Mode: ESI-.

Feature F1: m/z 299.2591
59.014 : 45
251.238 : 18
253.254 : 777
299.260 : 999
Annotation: The ion is C18H35O3-. (p = 1.00). CE 27.5.
Peaks: m/z 59.014 C2H3O2- | m/z 253.254 C17H33O- (loss of CH2O2) | m/z 299.260 C18H35O3- precursor

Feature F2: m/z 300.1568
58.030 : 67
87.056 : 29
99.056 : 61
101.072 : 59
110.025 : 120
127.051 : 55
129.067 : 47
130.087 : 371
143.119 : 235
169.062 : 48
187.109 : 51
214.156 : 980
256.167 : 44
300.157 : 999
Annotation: Ion C13H22N3O5-, likely [M-H]- of C13H23N3O5; structure open. (p = 1.00). CE 27.5.
Peaks: m/z 58.030 C2H4NO- | m/z 99.056 C4H7N2O- | m/z 101.072 C4H9N2O- (loss of C9H13NO4) | m/z 110.025 C5H4NO2- (loss of C8H18N2O3) | m/z 127.051 C5H7N2O2- (loss of C8H15NO3) | m/z 129.067 C5H9N2O2- (loss of C8H13NO3) | m/z 130.087 C6H12NO2- (loss of C7H10N2O3) | m/z 143.119 C7H15N2O- (loss of C6H7NO4) | m/z 169.062 C7H9N2O3- (loss of C6H13NO2) | m/z 187.109 C8H15N2O3- (loss of C5H7NO2) | m/z 214.156 C10H20N3O2- (loss of C3H2O3) | m/z 256.167 C12H22N3O3- (loss of CO2) | m/z 300.157 C13H22N3O5- precursor

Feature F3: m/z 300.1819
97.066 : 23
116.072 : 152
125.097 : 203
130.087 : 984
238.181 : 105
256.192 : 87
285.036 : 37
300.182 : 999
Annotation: Ion C15H26NO5-, likely [M-H]- of C15H27NO5; structure open. Likely class: Carboxylic acids and derivatives. (p = 0.99). CE 27.5.
Peaks: m/z 116.072 C5H10NO2- (loss of C10H16O3) | m/z 125.097 C8H13O- (loss of C7H13NO4) | m/z 130.087 C6H12NO2- (loss of C9H14O3) | m/z 238.181 C14H24NO2- (loss of CH2O3) | m/z 256.192 C14H26NO3- (loss of CO2) | m/z 300.182 C15H26NO5- precursor
Possible structures for C15H27NO5 [M-H]- (probability): 10% 9-[[(1S)-1-carboxy-3-methylbutyl]amino]-9-oxononanoic acid, CC(C)CC(NC(=O)CCCCCCCC(=O)O)C(=O)O (in silico) | 5% CCC(C)C(NC(=O)CCCCCCCC(=O)O)C(=O)O (in silico) | 85% other

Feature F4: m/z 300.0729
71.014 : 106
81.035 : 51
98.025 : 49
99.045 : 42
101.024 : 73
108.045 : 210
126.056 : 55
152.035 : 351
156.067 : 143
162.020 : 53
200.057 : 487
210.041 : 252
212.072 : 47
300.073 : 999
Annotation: Ion formula probably C12H14NO8-. (p = 0.51). CE 27.5.
Peaks: m/z 71.014 C3H3O2- | m/z 81.035 C5H5O- | m/z 98.025 C4H4NO2- | m/z 99.045 C5H7O2- | m/z 101.024 C4H5O3- (loss of C8H9NO5) | m/z 108.045 C6H6NO- (loss of C6H8O7) | m/z 126.056 C6H8NO2- (loss of C6H6O6) | m/z 152.035 C7H6NO3- (loss of C5H8O5) | m/z 156.067 C7H10NO3- (loss of C5H4O5) | m/z 200.057 C8H10NO5- (loss of C4H4O3) | m/z 210.041 C9H8NO5- (loss of C3H6O3) | m/z 300.073 C12H14NO8- precursor

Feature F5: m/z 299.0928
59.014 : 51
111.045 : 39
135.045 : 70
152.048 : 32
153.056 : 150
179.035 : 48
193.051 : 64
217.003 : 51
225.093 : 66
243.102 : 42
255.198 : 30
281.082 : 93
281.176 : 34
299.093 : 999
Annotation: The ion is C17H15O5-. (p = 1.00). CE 27.5.
Peaks: m/z 59.014 C2H3O2- | m/z 111.045 C6H7O2- (loss of C11H8O3) | m/z 135.045 C8H7O2- (loss of C9H8O3) | m/z 152.048 C8H8O3-• | m/z 153.056 C8H9O3- (loss of C9H6O2) | m/z 179.035 C9H7O4- (loss of C8H8O) | m/z 193.051 C10H9O4- (loss of C7H6O) | m/z 225.093 C15H13O2- (loss of C2H2O3) | m/z 243.102 C15H15O3- (loss of C2O2) | m/z 281.082 C17H13O4- (loss of H2O) | m/z 299.093 C17H15O5- precursor

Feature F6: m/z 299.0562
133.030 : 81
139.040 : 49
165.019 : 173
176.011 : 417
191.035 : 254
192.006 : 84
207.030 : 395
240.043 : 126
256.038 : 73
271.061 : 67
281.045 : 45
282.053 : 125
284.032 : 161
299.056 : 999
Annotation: The ion is C16H11O6-. (p = 1.00). CE 27.5.
Peaks: m/z 133.030 C8H5O2- (loss of C8H6O4) | m/z 165.019 C8H5O4- (loss of C8H6O2) | m/z 191.035 C10H7O4- (loss of C6H4O2) | m/z 207.030 C10H7O5- (loss of C6H4O) | m/z 240.043 C14H8O4-• | m/z 256.038 C14H8O5-• | m/z 271.061 C15H11O5- (loss of CO) | m/z 281.045 C16H9O5- (loss of H2O) | m/z 282.053 C16H10O5-• | m/z 284.032 C15H8O6-• | m/z 299.056 C16H11O6- precursor

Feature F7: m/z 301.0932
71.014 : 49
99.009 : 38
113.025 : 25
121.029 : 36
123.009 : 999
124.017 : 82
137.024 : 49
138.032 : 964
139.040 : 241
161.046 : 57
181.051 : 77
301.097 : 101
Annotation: The ion is C13H17O8-. (p = 1.00). CE 27.5.
Peaks: m/z 71.014 C3H3O2- | m/z 137.024 C7H5O3- (loss of C6H12O5) | m/z 138.032 C7H6O3-• | m/z 139.040 C7H7O3- (loss of C6H10O5) | m/z 161.046 C6H9O5- (loss of C7H8O3) | m/z 181.051 C9H9O4- (loss of C4H8O4)

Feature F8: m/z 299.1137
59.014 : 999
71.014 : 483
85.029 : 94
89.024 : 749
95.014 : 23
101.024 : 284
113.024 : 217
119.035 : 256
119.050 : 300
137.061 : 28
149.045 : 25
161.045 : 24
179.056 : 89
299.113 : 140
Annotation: Level 2: Salidroside | C14H20O7 | [M-H]- | OCC1OC(OCCc2ccc(O)cc2)C(O)C(O)C1O A positional isomer or stereoisomer could give the same spectrum. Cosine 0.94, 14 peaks. CE 27.5.
Peaks: m/z 59.014 C2H3O2- | m/z 71.014 C3H3O2- | m/z 85.029 C4H5O2- | m/z 89.024 C3H5O3- | m/z 95.014 C5H3O2- | m/z 101.024 C4H5O3- (loss of C10H14O4) | m/z 113.024 C5H5O3- (loss of C9H14O4) | m/z 119.035 C4H7O4- (loss of C10H12O3) | m/z 119.050 C8H7O- (loss of C6H12O6) | m/z 137.061 C8H9O2- (loss of C6H10O5) | m/z 299.113 C14H19O7- precursor

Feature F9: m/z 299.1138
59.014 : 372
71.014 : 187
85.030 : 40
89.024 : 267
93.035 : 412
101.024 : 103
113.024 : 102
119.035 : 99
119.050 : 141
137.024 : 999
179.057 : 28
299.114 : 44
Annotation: [M-H]- of C14H20O7. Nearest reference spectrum Salidroside, OCC1OC(OCCc2ccc(O)cc2)C(O)C(O)C1O; the fit is partial, so an isomer is as likely. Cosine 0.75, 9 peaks. CE 27.5.
Peaks: m/z 59.014 C2H3O2- | m/z 71.014 C3H3O2- | m/z 85.030 C4H5O2- | m/z 89.024 C3H5O3- | m/z 101.024 C4H5O3- (loss of C10H14O4) | m/z 113.024 C5H5O3- (loss of C9H14O4) | m/z 119.035 C4H7O4- (loss of C10H12O3) | m/z 119.050 C8H7O- (loss of C6H12O6) | m/z 137.024 C7H5O3- (loss of C7H14O4) | m/z 299.114 C14H19O7- precursor

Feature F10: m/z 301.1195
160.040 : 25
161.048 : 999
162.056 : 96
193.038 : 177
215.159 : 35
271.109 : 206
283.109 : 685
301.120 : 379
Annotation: Ion formula probably C16H17N2O4-. (p = 0.60). CE 27.5.
Peaks: m/z 161.048 C9H7NO2-• | m/z 162.056 C9H8NO2- (loss of C7H9NO2) | m/z 193.038 C9H7NO4-• | m/z 271.109 C15H15N2O3- (loss of CH2O) | m/z 283.109 C16H15N2O3- (loss of H2O) | m/z 301.120 C16H17N2O4- precursor
Possible structures for C16H18N2O4 [M-H]- (probability): 16% Cc1ncc(CO)c(C2NCCc3cc(O)c(O)cc32)c1O | 84% other

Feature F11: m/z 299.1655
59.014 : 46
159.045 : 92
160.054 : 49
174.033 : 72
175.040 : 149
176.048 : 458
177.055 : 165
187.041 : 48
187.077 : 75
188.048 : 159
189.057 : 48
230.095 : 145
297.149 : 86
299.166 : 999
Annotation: Ion C19H23O3-, likely [M-H]- of C19H24O3; structure open. (p = 0.99). CE 27.5.
Peaks: m/z 59.014 C2H3O2- | m/z 159.045 C10H7O2- (loss of C9H16O) | m/z 160.054 C10H8O2-• | m/z 174.033 C10H6O3-• | m/z 175.040 C10H7O3- (loss of C9H16) | m/z 176.048 C10H8O3-• | m/z 177.055 C10H9O3- (loss of C9H14) | m/z 187.077 C12H11O2- (loss of C7H12O) | m/z 188.048 C11H8O3-• | m/z 189.057 C11H9O3- (loss of C8H14) | m/z 230.095 C14H14O3-• | m/z 299.166 C19H23O3- precursor
Possible structures for C19H24O3 [M-H]- (probability): 8% CC(C)=CCCC(C)=CCc1cc(O)cc2c1OC(=O)CC2 (in silico) | 6% CC=CCCC=Cc1c(O)cc(CC=C(C)C)c(O)c1C=O | 5% 8-[(2E)-3,7-dimethylocta-2,6-dienyl]-2H-chromene-2,7-diol, CC(C)=CCCC(C)=CCc1c(O)ccc2c1OC(O)C=C2 | 81% other

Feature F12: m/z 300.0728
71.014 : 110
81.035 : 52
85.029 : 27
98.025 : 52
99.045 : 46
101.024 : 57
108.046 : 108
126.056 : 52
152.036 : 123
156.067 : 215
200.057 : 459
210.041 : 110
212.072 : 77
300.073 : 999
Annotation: Ion formula probably C12H14NO8-. (p = 0.51). CE 27.5.
Peaks: m/z 71.014 C3H3O2- | m/z 81.035 C5H5O- | m/z 85.029 C4H5O2- | m/z 98.025 C4H4NO2- | m/z 99.045 C5H7O2- | m/z 101.024 C4H5O3- (loss of C8H9NO5) | m/z 108.046 C6H6NO- (loss of C6H8O7) | m/z 126.056 C6H8NO2- (loss of C6H6O6) | m/z 152.036 C7H6NO3- (loss of C5H8O5) | m/z 156.067 C7H10NO3- (loss of C5H4O5) | m/z 200.057 C8H10NO5- (loss of C4H4O3) | m/z 210.041 C9H8NO5- (loss of C3H6O3) | m/z 300.073 C12H14NO8- precursor

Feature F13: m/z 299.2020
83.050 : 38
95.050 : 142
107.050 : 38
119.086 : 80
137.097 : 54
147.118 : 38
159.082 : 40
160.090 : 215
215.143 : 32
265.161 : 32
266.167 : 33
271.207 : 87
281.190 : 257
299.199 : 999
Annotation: No annotation. CE 27.5.

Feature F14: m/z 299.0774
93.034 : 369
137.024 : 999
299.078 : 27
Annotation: Ion C13H15O8-, likely [M-H]- of C13H16O8; structure open. Likely class: Organooxygen compounds. (p = 1.00). CE 27.5.
Peaks: m/z 93.034 C6H5O- | m/z 137.024 C7H5O3- (loss of C6H10O5) | m/z 299.078 C13H15O8- precursor
Possible structures for C13H16O8 [M-H]- (probability): 15% Benzoic acid + 1O, O-Hex, O=C(O)c1ccc(OC2OC(CO)C(O)C(O)C2O)cc1 | 85% other

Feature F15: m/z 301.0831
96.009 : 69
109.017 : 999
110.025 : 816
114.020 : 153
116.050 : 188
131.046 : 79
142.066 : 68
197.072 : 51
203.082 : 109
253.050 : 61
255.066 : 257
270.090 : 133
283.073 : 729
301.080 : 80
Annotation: Ion C15H13N2O5-, likely [M-H]- of C15H14N2O5; structure open. (p = 0.83). CE 27.5.
Peaks: m/z 96.009 C4H2NO2- | m/z 109.017 C5H3NO2-• | m/z 110.025 C5H4NO2- (loss of C10H9NO3) | m/z 114.020 C4H4NO3- (loss of C11H9NO2) | m/z 116.050 C8H6N- (loss of C7H7NO5) | m/z 131.046 C4H7N2O3- (loss of C11H6O2) | m/z 142.066 C10H8N- (loss of C5H5NO5) | m/z 197.072 C12H9N2O- (loss of C3H4O4) | m/z 203.082 C11H11N2O2- (loss of C4H2O3) | m/z 283.073 C15H11N2O4- (loss of H2O) | m/z 301.080 C15H13N2O5- precursor
Possible structures for C15H14N2O5 [M-H]- (probability): 20% 2-[(4-hydroxy-3,5-dimethoxyphenyl)diazenyl]benzoic acid, COc1cc(N=Nc2ccccc2C(=O)O)cc(OC)c1O | 4% O=C1CC(C2C(=O)NC(=O)C2C(O)c2ccccc2)C(=O)N1 | 76% other

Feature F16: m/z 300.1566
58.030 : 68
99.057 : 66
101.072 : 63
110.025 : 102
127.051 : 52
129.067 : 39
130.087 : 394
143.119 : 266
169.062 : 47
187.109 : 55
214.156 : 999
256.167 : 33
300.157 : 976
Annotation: Ion C13H22N3O5-, likely [M-H]- of C13H23N3O5; structure open. Likely class: Polypeptides. (p = 1.00). CE 27.5.
Peaks: m/z 58.030 C2H4NO- | m/z 99.057 C4H7N2O- | m/z 101.072 C4H9N2O- (loss of C9H13NO4) | m/z 110.025 C5H4NO2- (loss of C8H18N2O3) | m/z 127.051 C5H7N2O2- (loss of C8H15NO3) | m/z 130.087 C6H12NO2- (loss of C7H10N2O3) | m/z 143.119 C7H15N2O- (loss of C6H7NO4) | m/z 169.062 C7H9N2O3- (loss of C6H13NO2) | m/z 187.109 C8H15N2O3- (loss of C5H7NO2) | m/z 214.156 C10H20N3O2- (loss of C3H2O3) | m/z 300.157 C13H22N3O5- precursor

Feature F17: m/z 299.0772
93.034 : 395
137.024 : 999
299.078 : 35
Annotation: Ion C13H15O8-, likely [M-H]- of C13H16O8; structure open. (p = 1.00). CE 27.5.
Peaks: m/z 93.034 C6H5O- | m/z 137.024 C7H5O3- (loss of C6H10O5) | m/z 299.078 C13H15O8- precursor
Possible structures for C13H16O8 [M-H]- (probability): 15% Benzoic acid + 1O, O-Hex, O=C(O)c1ccc(OC2OC(CO)C(O)C(O)C2O)cc1 | 85% other

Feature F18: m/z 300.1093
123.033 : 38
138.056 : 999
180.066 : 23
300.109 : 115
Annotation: Ion C13H18NO7-, likely [M-H]- of C13H19NO7; structure open. (p = 0.99). CE 27.5.
Peaks: m/z 138.056 C7H8NO2- (loss of C6H10O5) | m/z 300.109 C13H18NO7- precursor
Possible structures for C13H19NO7 [M-H]- (probability): 33% CCC1=C(C)C(=O)N(C2OC(CO)C(O)C(O)C2O)C1=O | 67% other

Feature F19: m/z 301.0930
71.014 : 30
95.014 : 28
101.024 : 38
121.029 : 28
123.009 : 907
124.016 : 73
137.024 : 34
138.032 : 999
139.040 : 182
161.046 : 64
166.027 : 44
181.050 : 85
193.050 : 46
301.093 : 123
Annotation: The ion is C13H17O8-. (p = 1.00). CE 27.5.
Peaks: m/z 138.032 C7H6O3-• | m/z 139.040 C7H7O3- (loss of C6H10O5) | m/z 161.046 C6H9O5- (loss of C7H8O3) | m/z 181.050 C9H9O4- (loss of C4H8O4) | m/z 193.050 C10H9O4- (loss of C3H8O4) | m/z 301.093 C13H17O8- precursor

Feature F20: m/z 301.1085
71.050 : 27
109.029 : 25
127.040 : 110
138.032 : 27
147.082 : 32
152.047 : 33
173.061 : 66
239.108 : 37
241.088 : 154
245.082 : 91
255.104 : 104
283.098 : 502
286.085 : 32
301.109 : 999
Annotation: The ion is C17H17O5-. (p = 1.00). CE 27.5.
Peaks: m/z 71.050 C4H7O- | m/z 109.029 C6H5O2- (loss of C11H12O3) | m/z 127.040 C6H7O3- (loss of C11H10O2) | m/z 147.082 C10H11O- (loss of C7H6O4) | m/z 173.061 C11H9O2- (loss of C6H8O3) | m/z 239.108 C16H15O2- (loss of CH2O3) | m/z 241.088 C15H13O3- (loss of C2H4O2) | m/z 245.082 C14H13O4- (loss of C3H4O) | m/z 255.104 C16H15O3- (loss of CH2O2) | m/z 283.098 C17H15O4- (loss of H2O) | m/z 301.109 C17H17O5- precursor

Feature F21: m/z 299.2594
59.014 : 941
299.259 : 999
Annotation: The ion is C18H35O3-. (p = 0.96). CE 27.5.
Peaks: m/z 59.014 C2H3O2- | m/z 299.259 C18H35O3- precursor

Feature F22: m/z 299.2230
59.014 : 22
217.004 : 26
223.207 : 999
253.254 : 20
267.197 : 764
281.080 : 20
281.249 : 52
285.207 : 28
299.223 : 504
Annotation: Ion C17H31O4-, likely [M-H]- of C17H32O4; structure open. (p = 0.99). CE 27.5.
Peaks: m/z 223.207 C15H27O- (loss of C2H4O3) | m/z 267.197 C16H27O3- (loss of CH4O) | m/z 299.223 C17H31O4- precursor
Possible structures for C17H32O4 [M-H]- (probability): 41% 16-methoxy-16-oxohexadecanoic acid, COC(=O)CCCCCCCCCCCCCCC(=O)O | 59% other

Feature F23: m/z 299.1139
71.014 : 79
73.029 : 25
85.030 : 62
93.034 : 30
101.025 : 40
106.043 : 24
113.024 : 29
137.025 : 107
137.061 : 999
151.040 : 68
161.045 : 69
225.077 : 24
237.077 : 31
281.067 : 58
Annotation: [M-H]- of C14H20O7. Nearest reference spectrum 2-[4-(2-hydroxyethyl)phenoxy]-6-(hydroxymethyl)oxane-3,4,5-triol, c1cc(OC2OC(CO)C(O)C(O)C2O)ccc1CCO; the fit is partial, so an isomer is as likely. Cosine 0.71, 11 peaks. CE 27.5.
Peaks: m/z 71.014 C3H3O2- | m/z 73.029 C3H5O2- | m/z 85.030 C4H5O2- | m/z 93.034 C6H5O- | m/z 101.025 C4H5O3- (loss of C10H14O4) | m/z 113.024 C5H5O3- (loss of C9H14O4) | m/z 137.025 C7H5O3- (loss of C7H14O4) | m/z 137.061 C8H9O2- (loss of C6H10O5)

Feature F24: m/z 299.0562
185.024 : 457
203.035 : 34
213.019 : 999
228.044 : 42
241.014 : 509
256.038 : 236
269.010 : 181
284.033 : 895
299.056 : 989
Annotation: The ion is C16H11O6-. (p = 1.00). CE 27.5.
Peaks: m/z 256.038 C14H8O5-• | m/z 284.033 C15H8O6-• | m/z 299.056 C16H11O6- precursor

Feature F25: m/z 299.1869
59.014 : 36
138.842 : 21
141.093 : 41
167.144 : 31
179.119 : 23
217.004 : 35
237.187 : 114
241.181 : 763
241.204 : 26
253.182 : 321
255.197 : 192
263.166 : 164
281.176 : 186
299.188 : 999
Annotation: The ion is C16H27O5-. (p = 0.99). CE 27.5.
Peaks: m/z 59.014 C2H3O2- | m/z 141.093 C8H13O2- (loss of C8H14O3) | m/z 167.144 C11H19O- (loss of C5H8O4) | m/z 237.187 C15H25O2- (loss of CH2O3) | m/z 241.181 C14H25O3- (loss of C2H2O2) | m/z 253.182 C15H25O3- (loss of CH2O2) | m/z 255.197 C15H27O3- (loss of CO2) | m/z 263.166 C16H23O3- (loss of 2 H2O) | m/z 281.176 C16H25O4- (loss of H2O) | m/z 299.188 C16H27O5- precursor

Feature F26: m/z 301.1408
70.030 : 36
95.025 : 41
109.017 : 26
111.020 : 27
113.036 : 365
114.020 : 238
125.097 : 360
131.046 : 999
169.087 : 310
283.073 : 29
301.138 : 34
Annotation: The ion is C13H21N2O6-. Likely class: Carboxylic acids and derivatives. (p = 0.99). CE 27.5.
Peaks: m/z 95.025 C4H3N2O- | m/z 113.036 C4H5N2O2- (loss of C9H16O4) | m/z 114.020 C4H4NO3- (loss of C9H17NO3) | m/z 125.097 C8H13O- (loss of C5H8N2O5) | m/z 131.046 C4H7N2O3- (loss of C9H14O3) | m/z 169.087 C9H13O3- (loss of C4H8N2O3) | m/z 301.138 C13H21N2O6- precursor

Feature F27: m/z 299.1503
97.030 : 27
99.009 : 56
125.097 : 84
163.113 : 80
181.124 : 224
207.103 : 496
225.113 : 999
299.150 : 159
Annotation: The ion is C15H23O6-. (p = 1.00). CE 27.5.
Peaks: m/z 99.009 C4H3O3- | m/z 125.097 C8H13O- (loss of C7H10O5) | m/z 163.113 C11H15O- (loss of C4H8O5) | m/z 181.124 C11H17O2- (loss of C4H6O4) | m/z 207.103 C12H15O3- (loss of C3H8O3) | m/z 225.113 C12H17O4- (loss of C3H6O2) | m/z 299.150 C15H23O6- precursor

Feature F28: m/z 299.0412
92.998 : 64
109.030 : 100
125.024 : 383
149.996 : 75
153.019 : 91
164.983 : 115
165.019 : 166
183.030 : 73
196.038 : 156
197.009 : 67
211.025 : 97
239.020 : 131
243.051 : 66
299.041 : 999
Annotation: The ion is C12H11O9-. (p = 0.91). CE 27.5.
Peaks: m/z 109.030 C6H5O2- (loss of C6H6O7) | m/z 125.024 C6H5O3- (loss of C6H6O6) | m/z 153.019 C7H5O4- (loss of C5H6O5) | m/z 165.019 C8H5O4- (loss of C4H6O5) | m/z 183.030 C8H7O5- (loss of C4H4O4) | m/z 196.038 C9H8O5-• | m/z 197.009 C8H5O6- (loss of C4H6O3) | m/z 211.025 C9H7O6- (loss of C3H4O3) | m/z 239.020 C10H7O7- (loss of C2H4O2) | m/z 243.051 C10H11O7- (loss of C2O2) | m/z 299.041 C12H11O9- precursor

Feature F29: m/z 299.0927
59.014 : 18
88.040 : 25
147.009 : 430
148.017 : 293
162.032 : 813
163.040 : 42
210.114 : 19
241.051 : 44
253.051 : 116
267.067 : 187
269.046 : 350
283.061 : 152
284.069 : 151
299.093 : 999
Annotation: The ion is C17H15O5-. (p = 0.99). CE 27.5.
Peaks: m/z 162.032 C9H6O3-• | m/z 163.040 C9H7O3- (loss of C8H8O2) | m/z 241.051 C14H9O4- (loss of C3H6O) | m/z 253.051 C15H9O4- (loss of C2H6O) | m/z 267.067 C16H11O4- (loss of CH4O) | m/z 269.046 C15H9O5- (loss of C2H6) | m/z 283.061 C16H11O5- (loss of CH4) | m/z 284.069 C16H12O5-• | m/z 299.093 C17H15O5- precursor

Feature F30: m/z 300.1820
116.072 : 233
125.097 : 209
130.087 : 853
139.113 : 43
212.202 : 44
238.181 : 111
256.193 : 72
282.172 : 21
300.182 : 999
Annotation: Ion C15H26NO5-, likely [M-H]- of C15H27NO5; structure open. (p = 0.99). CE 27.5.
Peaks: m/z 116.072 C5H10NO2- (loss of C10H16O3) | m/z 125.097 C8H13O- (loss of C7H13NO4) | m/z 130.087 C6H12NO2- (loss of C9H14O3) | m/z 139.113 C9H15O- (loss of C6H11NO4) | m/z 212.202 C13H26NO- (loss of C2O4) | m/z 238.181 C14H24NO2- (loss of CH2O3) | m/z 256.193 C14H26NO3- (loss of CO2) | m/z 300.182 C15H26NO5- precursor
Possible structures for C15H27NO5 [M-H]- (probability): 10% 9-[[(1S)-1-carboxy-3-methylbutyl]amino]-9-oxononanoic acid, CC(C)CC(NC(=O)CCCCCCCC(=O)O)C(=O)O (in silico) | 5% CCC(C)C(NC(=O)CCCCCCCC(=O)O)C(=O)O (in silico) | 85% other

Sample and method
Organism listed for the study: Coptis chinensis
MS platform: Q Exactive
Title: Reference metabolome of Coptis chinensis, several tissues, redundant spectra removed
